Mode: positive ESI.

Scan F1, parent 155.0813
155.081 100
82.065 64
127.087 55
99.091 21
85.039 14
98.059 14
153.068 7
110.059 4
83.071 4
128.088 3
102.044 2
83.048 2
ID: The ion is C7H11N2O2+. Likely class: Carboxylic acids and derivatives. Estimated probability 1.00. Retention time: 56 s.
Annotated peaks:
82.065 C5H8N+ (loss of C2H3NO2)
85.039 C3H5N2O+ (loss of C4H6O)
98.059 C5H8NO+ (loss of C2H3NO)
99.091 C5H11N2+ (loss of C2O2)
110.059 C6H8NO+ (loss of CH3NO)
127.087 C6H11N2O+ (loss of CO)
155.081 C7H11N2O2+ precursor

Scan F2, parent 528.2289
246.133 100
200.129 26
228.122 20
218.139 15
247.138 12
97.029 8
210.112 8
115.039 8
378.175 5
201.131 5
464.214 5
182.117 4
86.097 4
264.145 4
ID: The ion is C21H38NO14+. Estimated probability 0.97. Retention time: 56 s.
Annotated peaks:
97.029 C5H5O2+
115.039 C5H7O3+
182.117 C10H16NO2+
200.129 C10H18NO3+
210.112 C11H16NO3+
218.139 C10H20NO4+
228.122 C11H18NO4+
246.133 C11H20NO5+
378.175 C16H28NO9+
464.214 C20H34NO11+ (loss of CH2O2 + H2O)

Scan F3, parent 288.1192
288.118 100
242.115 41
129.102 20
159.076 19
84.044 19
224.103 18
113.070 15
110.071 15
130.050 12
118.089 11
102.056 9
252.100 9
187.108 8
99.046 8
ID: Best ion formula, uncertain: C11H18N3O6+. Estimated probability 0.64. Retention time: 57 s.
Annotated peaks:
84.044 C4H6NO+
110.071 C5H8N3+
113.070 C5H9N2O+
129.102 C6H13N2O+
130.050 C5H8NO3+
159.076 C6H11N2O3+
187.108 C8H15N2O3+
224.103 C10H14N3O3+ (loss of CH2O2 + H2O)
242.115 C10H16N3O4+ (loss of CH2O2)
288.118 C11H18N3O6+ precursor

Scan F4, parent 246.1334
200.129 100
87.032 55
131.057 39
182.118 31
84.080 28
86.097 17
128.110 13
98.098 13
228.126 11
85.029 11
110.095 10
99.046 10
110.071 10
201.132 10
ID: The ion is C11H20NO5+. Likely class: Carboxylic acids and derivatives. Estimated probability 0.90. Retention time: 57 s.
Annotated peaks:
84.080 C5H10N+
86.097 C5H12N+
110.095 C7H12N+
182.118 C10H16NO2+ (loss of CH2O2 + H2O)
200.129 C10H18NO3+ (loss of CH2O2)

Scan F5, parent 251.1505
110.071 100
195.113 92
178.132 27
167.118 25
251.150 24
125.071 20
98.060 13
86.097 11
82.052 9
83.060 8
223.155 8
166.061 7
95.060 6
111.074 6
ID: The ion is C12H19N4O2+. Likely class: Carboxylic acids and derivatives. Estimated probability 0.97. Retention time: 58 s.
Annotated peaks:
83.060 C4H7N2+
86.097 C5H12N+
95.060 C5H7N2+
98.060 C5H8NO+
110.071 C5H8N3+
125.071 C6H9N2O+
166.061 C7H8N3O2+ (loss of C5H11N)
167.118 C9H15N2O+ (loss of C3H4N2O)
178.132 C10H16N3+ (loss of C2H3NO2)
195.113 C10H15N2O2+ (loss of C2H4N2)
223.155 C11H19N4O+ (loss of CO)
251.150 C12H19N4O2+ precursor

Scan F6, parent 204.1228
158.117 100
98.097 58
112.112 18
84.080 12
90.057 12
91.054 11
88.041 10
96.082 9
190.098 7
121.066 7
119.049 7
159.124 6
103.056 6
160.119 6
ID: The ion is C9H18NO4+. Likely class: Carboxylic acids and derivatives. Estimated probability 1.00. Retention time: 63 s.
Annotated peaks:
84.080 C5H10N+
91.054 C7H7+
98.097 C6H12N+
112.112 C7H14N+ (loss of C2H4O4)
119.049 C8H7O+ (loss of CH11NO3)
158.117 C8H16NO2+ (loss of CH2O2)

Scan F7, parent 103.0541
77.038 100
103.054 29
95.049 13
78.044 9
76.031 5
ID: The ion is C8H7+. Estimated probability 0.99. Retention time: 67 s.
Annotated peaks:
77.038 C6H5+ (loss of C2H2)
103.054 C8H7+ precursor

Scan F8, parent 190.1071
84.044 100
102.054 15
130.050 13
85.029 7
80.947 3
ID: The ion is C8H16NO4+. Likely class: Carboxylic acids and derivatives. Estimated probability 1.00. Retention time: 73 s.
Annotated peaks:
84.044 C4H6NO+
85.029 C4H5O2+
102.054 C4H8NO2+ (loss of C4H8O2)
130.050 C5H8NO3+ (loss of C3H8O)

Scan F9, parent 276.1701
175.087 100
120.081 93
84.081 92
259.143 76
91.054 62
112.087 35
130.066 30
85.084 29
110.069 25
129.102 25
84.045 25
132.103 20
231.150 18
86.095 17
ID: C15H22N3O2+; most likely C15H21N3O2 as [M+H]+. No structure assigned. Estimated probability 0.78. Retention time: 88 s.
Annotated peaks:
84.081 C5H10N+
91.054 C7H7+
112.087 C5H10N3+
120.081 C8H10N+
129.102 C6H13N2O+
130.066 C9H8N+
175.087 C10H11N2O+
231.150 C14H19N2O+ (loss of CH3NO)
259.143 C15H19N2O2+ (loss of NH3)

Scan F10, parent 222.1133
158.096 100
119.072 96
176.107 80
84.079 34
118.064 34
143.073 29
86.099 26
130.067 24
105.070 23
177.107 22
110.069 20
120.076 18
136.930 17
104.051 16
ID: C12H16NO3+; most likely C12H15NO3 as [M+H]+. No structure assigned. Estimated probability 0.92. Retention time: 97 s.
Annotated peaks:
105.070 C8H9+
119.072 C8H9N+•
143.073 C10H9N+•
158.096 C11H12N+ (loss of CH2O2 + H2O)
176.107 C11H14NO+ (loss of CH2O2)

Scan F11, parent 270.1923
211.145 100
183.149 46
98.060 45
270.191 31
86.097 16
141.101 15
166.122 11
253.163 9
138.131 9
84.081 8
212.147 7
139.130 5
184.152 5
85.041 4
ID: C12H24N5O2+; most likely C12H23N5O2 as [M+H]+. No structure assigned. Likely class: Carboxylic acids and derivatives. Estimated probability 0.95. Retention time: 104 s.
Structure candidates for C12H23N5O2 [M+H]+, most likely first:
cyclo(L-Leu-Arg), CC(C)CC1NC(=O)C(CCCNC(=N)N)NC1=O: 44%
CCC(C)C1NC(=O)C(CCCNC(=N)N)NC1=O (in silico): 7%
other: 49%
Annotated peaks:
84.081 C5H10N+
86.097 C5H12N+
98.060 C5H8NO+
141.101 C7H13N2O+
166.122 C10H16NO+
183.149 C10H19N2O+ (loss of C2H5N3O)
211.145 C11H19N2O2+ (loss of CH5N3)
270.191 C12H24N5O2+ precursor

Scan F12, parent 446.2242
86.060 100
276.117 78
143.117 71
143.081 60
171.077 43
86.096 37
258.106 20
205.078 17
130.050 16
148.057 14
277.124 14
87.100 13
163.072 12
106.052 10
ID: C18H32N5O8+; most likely C18H31N5O8 as [M+H]+. No structure assigned. Estimated probability 0.95. Retention time: 105 s.
Structure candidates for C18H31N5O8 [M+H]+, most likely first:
CC(C)CC(NC(=O)CN)C(=O)N1CC(O)CC1C(=O)NCC(=O)NC(CO)C(=O)O (in silico): 7%
CCC(C)C(NC(=O)CN)C(=O)N1CC(O)CC1C(=O)NCC(=O)NC(CO)C(=O)O (in silico): 4%
other: 89%
Annotated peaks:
86.060 C4H8NO+
86.096 C5H12N+
106.052 C6H6N2+•
130.050 C5H8NO3+
143.081 C6H11N2O2+
143.117 C7H15N2O+
163.072 C5H11N2O4+
171.077 C7H11N2O3+
276.117 C10H18N3O6+

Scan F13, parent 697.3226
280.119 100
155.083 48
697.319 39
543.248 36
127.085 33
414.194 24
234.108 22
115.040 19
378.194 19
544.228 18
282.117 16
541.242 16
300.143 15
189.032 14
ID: Formula only (level 4): C37H41FN8O5, [M+H]+. Retention time: 109 s.
Annotated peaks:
155.083 C4H12FN2O3+
541.242 C31H33N4O5+
697.319 C37H42FN8O5+ precursor

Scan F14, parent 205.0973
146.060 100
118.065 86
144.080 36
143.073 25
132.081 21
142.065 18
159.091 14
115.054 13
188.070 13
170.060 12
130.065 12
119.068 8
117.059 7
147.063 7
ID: C11H12N2O2, seen as [M+H]+. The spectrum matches Tryptophan, NC(Cc1c[nH]c2ccccc12)C(=O)O (MSI level 2). (Organoheterocyclic compounds / Indoles and derivatives). Retention time: 120 s.
Annotated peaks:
115.054 C9H7+ (loss of C2H6N2O2)
118.065 C8H8N+ (*c1c[nH]c2ccccc12)
130.065 C9H8N+ indolylmethyl (quinolinium)
132.081 C9H10N+ (*Cc1c[nH]c2ccccc12)
142.065 C10H8N+ (loss of CH5NO2)
143.073 C10H9N+•
144.080 C10H10N+ (loss of CH3NO2)
146.060 C9H8NO+ (loss of C2H5NO)
159.091 C10H11N2+ tryptophan immonium
170.060 C11H8NO+ (loss of H2O + NH3)
188.070 C11H10NO2+ (loss of NH3)

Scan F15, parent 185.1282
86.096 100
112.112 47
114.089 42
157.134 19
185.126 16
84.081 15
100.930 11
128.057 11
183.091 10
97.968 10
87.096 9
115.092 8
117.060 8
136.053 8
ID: The ion is C9H17N2O2+. Likely class: Carboxylic acids and derivatives. Estimated probability 0.96. Retention time: 147 s.
Structure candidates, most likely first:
Ala-Ile, CCC(C)C(NC(=O)C(C)N)C(=O)O as [M+H-H2O]+: 15%
3-methyl-6-(2-methylpropyl)piperazine-2,5-dione, CC(C)CC1NC(=O)C(C)NC1=O as [M+H]+: 5%
other: 80%
Annotated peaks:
84.081 C5H10N+
86.096 C5H12N+ (loss of C4H5NO2)
112.112 C7H14N+ (loss of C2H3NO2)

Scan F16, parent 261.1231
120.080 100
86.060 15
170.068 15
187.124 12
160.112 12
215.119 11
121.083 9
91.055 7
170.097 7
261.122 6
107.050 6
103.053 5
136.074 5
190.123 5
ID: Level 3: C14H16N2O3 | [M+H]+ | cyclo(-L-Phe-D-6-Hyp) or isomer | O=C1C(Cc2ccccc2)NC(=O)C2(O)CCCN12 Alternative with the same formula: cyclo(Phe-4-Hyp) (O=C1NC(Cc2ccccc2)C(=O)N2CC(O)CC12). Belongs to Carboxylic acids and derivatives. Retention time: 150 s.
Annotated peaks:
86.060 C4H8NO+
120.080 C8H10N+
160.112 C11H14N+
170.097 C12H12N+ (loss of C2H5NO3)
215.119 C13H15N2O+ (loss of CH2O2)
261.122 C14H17N2O3+ precursor

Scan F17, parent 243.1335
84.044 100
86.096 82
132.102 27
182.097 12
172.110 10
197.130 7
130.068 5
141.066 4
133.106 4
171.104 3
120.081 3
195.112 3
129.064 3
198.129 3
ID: The ion is C11H19N2O4+. Likely class: Carboxylic acids and derivatives. Estimated probability 1.00. Retention time: 151 s.
Annotated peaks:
84.044 C4H6NO+
86.096 C5H12N+
132.102 C6H14NO2+

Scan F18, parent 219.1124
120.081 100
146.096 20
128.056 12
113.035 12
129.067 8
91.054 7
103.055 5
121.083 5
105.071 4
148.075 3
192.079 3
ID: C12H15N2O2+; most likely C12H14N2O2 as [M+H]+. No structure assigned. Likely class: Carboxylic acids and derivatives. Estimated probability 0.96. Retention time: 152 s.
Structure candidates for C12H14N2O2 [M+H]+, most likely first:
Cyclo(L-Phe-Ala), CC1NC(=O)C(Cc2ccccc2)NC1=O: 45%
other: 55%
Annotated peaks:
91.054 C7H7+
103.055 C8H7+
113.035 C4H5N2O2+
120.081 C8H10N+ (loss of C4H5NO2)
146.096 C10H12N+ (loss of C2H3NO2)

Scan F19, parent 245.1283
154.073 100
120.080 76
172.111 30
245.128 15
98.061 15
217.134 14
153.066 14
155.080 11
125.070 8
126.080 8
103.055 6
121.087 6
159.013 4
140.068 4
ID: The ion is C14H17N2O2+. Likely class: Carboxylic acids and derivatives. Estimated probability 1.00. Retention time: 163 s.
Annotated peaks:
103.055 C8H7+
120.080 C8H10N+
125.070 C6H9N2O+
153.066 C7H9N2O2+ (loss of C7H8)
154.073 C7H10N2O2+•
172.111 C12H14N+ (loss of C2H3NO2)
217.134 C13H17N2O+ (loss of CO)
245.128 C14H17N2O2+ precursor

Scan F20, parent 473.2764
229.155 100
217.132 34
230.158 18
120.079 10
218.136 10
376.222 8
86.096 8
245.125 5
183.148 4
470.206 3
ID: C25H37N4O5+; most likely C25H36N4O5 as [M+H]+. No structure assigned. Likely class: Polypeptides. Estimated probability 0.96. Retention time: 168 s.
Structure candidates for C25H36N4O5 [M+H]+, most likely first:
CCC(C)C(NC(=O)C1CCCN1C(=O)C(Cc1ccccc1)NC(=O)C1CCCN1)C(=O)O (in silico): 19%
CC(C)CC(NC(=O)C1CCCN1C(=O)C(Cc1ccccc1)NC(=O)C1CCCN1)C(=O)O (in silico): 3%
other: 78%
Annotated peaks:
86.096 C5H12N+
217.132 C13H17N2O+
229.155 C11H21N2O3+
376.222 C20H30N3O4+ (loss of C5H7NO)

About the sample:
Organism or sample type: Cutibacterium acnes
Instrument: maXis
Run details: material: bacterial culture; strain: Propionibacterium acnes HL036PA2; method: polar C18 reverse phase, positive ESI, maXis Q-ToF; extract: methanol; medium: fecal culture medium with bile salts; time: 72 h anaerobic incubation
Study: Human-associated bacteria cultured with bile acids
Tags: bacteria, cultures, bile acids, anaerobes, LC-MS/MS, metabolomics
